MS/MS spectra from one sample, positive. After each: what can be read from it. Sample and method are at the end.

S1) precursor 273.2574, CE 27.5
273.257 <100> C20H33+ (precursor) | 153.018 <89> | 149.132 <44> C11H17+ | 147.044 <42> | 135.117 <35> C10H15+ | 123.117 <45> C9H15+ | 121.102 <54> C9H13+ | 109.102 <69> C8H13+ | 107.086 <59> C8H11+ | 105.070 <28> C8H9+ | 95.086 <98> C7H11+ | 93.070 <38> C7H9+ | 81.071 <65> C6H9+ | 69.071 <37> C5H9+
Annotation: Composition C20H33+; not identified further. Estimated probability 0.99.
Chance of each structure: Geranyl-linalool, C=CC(C)(O)CCC=C(C)CCC=C(C)CCC=C(C)C as [M+H-H2O]+: 0.08; C=CC(C)(O)C(CC=C(C)C)CC=C(C)CCC=C(C)C as [M+H-H2O]+: 0.05; Sclareol, C=CC(C)(O)CCC1C(C)(O)CCC2C(C)(C)CCCC21C as [M+H-2H2O]+: 0.05; something else: 0.82

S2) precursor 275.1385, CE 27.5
275.139 <100> C15H19N2O3+ (precursor) | 247.144 <2> C14H19N2O2+ (loss of CO) | 245.128 <2> C14H17N2O2+ (loss of CH2O) | 230.117 <2> C14H16NO2+ (loss of CH3NO) | 218.117 <2> C13H16NO2+ (loss of C2H3NO) | 216.102 <4> C13H14NO2+ (loss of C2H5NO) | 200.107 <1> C13H14NO+ (loss of C2H5NO2) | 188.107 <9> C12H14NO+ (loss of C3H5NO2) | 188.071 <1> C11H10NO2+ (loss of C4H9NO) | 160.112 <1> C11H14N+ | 153.066 <1> C7H9N2O2+ | 124.039 <3> C6H6NO2+ | 95.086 <2> C7H11+ | 93.070 <1> C7H9+
Annotation: Ion C15H19N2O3+, likely [M+H]+ of C15H18N2O3; structure open. Estimated probability 0.88.

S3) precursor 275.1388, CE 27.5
275.139 <100> C15H19N2O3+ (precursor) | 257.128 <33> C15H17N2O2+ (loss of H2O) | 255.113 <11> | 239.117 <3> C15H15N2O+ (loss of 2 H2O) | 164.071 <9> C9H10NO2+ | 162.055 <5> C9H8NO2+ | 112.076 <15> C6H10NO+ | 108.081 <15> C7H10N+ | 94.066 <36> C6H8N+ | 82.066 <4> C5H8N+ | 80.050 <3> C5H6N+ | 72.082 <3> C4H10N+ | 69.982 <3> | 67.055 <6> C5H7+
Annotation: Ion C15H19N2O3+, likely [M+H]+ of C15H18N2O3; structure open. Estimated probability 0.87.

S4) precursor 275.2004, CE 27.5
275.200 <100> C18H27O2+ (precursor) | 257.190 <10> C18H25O+ (loss of H2O) | 159.117 <10> C12H15+ | 147.117 <25> C11H15+ | 145.101 <12> C11H13+ | 133.101 <23> C10H13+ | 131.086 <10> C10H11+ | 119.086 <27> C9H11+ | 107.086 <10> C8H11+ | 105.070 <43> C8H9+ | 93.070 <10> C7H9+ | 91.055 <25> C7H7+ | 81.070 <12> C6H9+ | 79.055 <10> C6H7+
Annotation: Composition C18H27O2+; not identified further. Likely class: Fatty Acyls. Estimated probability 1.00.

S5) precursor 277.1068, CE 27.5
259.096 <61> C15H15O4+ (loss of H2O) | 242.088 <3> | 241.086 <100> C15H13O3+ (loss of 2 H2O) | 226.062 <4> | 213.090 <3> | 193.049 <41> C10H9O4+ (loss of C5H8O) | 175.039 <11> C10H7O3+ | 171.080 <3> | 163.039 <3> | 149.023 <3> | 147.044 <18> C9H7O2+ | 137.023 <11> C7H5O3+ | 131.049 <3> | 105.070 <3>
Annotation: Ion C15H17O5+, likely [M+H]+ of C15H16O5; structure open. Estimated probability 0.83.

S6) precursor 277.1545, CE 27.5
277.154 <100> C15H21N2O3+ (precursor) | 259.144 <9> C15H19N2O2+ (loss of H2O) | 164.071 <2> C9H10NO2+ | 160.075 <1> C10H10NO+ | 147.044 <4> C9H7O2+ | 122.060 <2> C7H8NO+ | 114.092 <21> C6H12NO+ | 112.076 <1> C6H10NO+ | 96.081 <8> C6H10N+ | 94.066 <1> C6H8N+ | 84.081 <1> C5H10N+ | 82.066 <2> C5H8N+ | 72.081 <4> C4H10N+ | 70.066 <2> C4H8N+
Annotation: Ion C15H21N2O3+, likely [M+H]+ of C15H20N2O3; structure open. Estimated probability 0.91.

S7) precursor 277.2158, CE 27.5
277.216 <100> C18H29O2+ (precursor) | 235.169 <92> C15H23O2+ (loss of C3H6) | 179.106 <26> C11H15O2+ (loss of C7H14) | 135.117 <46> C10H15+ | 121.101 <46> C9H13+ | 107.086 <53> C8H11+ | 105.070 <20> C8H9+ | 95.086 <30> C7H11+ | 93.070 <93> C7H9+ | 91.055 <29> C7H7+ | 81.071 <38> C6H9+ | 79.055 <65> C6H7+ | 67.055 <33> C5H7+ | 57.071 <49> C4H9+
Annotation: Composition C18H29O2+; not identified further. Estimated probability 1.00.

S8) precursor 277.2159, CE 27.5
277.216 <87> C18H29O2+ (precursor) | 149.132 <22> C11H17+ | 135.117 <54> C10H15+ | 121.101 <49> C9H13+ | 107.086 <52> C8H11+ | 105.070 <15> C8H9+ | 95.086 <26> C7H11+ | 93.070 <100> C7H9+ | 91.055 <26> C7H7+ | 81.071 <34> C6H9+ | 79.055 <75> C6H7+ | 69.071 <16> C5H9+ | 67.055 <32> C5H7+ | 55.055 <16> C4H7+
Annotation: Lipid FA 18:3;O (C18H30O3, [M+H-H2O]+), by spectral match. Belongs to fatty acid.

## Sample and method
Species named by the depositors: Ormosia hosiei
MS platform: Q Exactive
Study: Reference metabolome of Ormosia hosiei, several tissues, redundant spectra removed
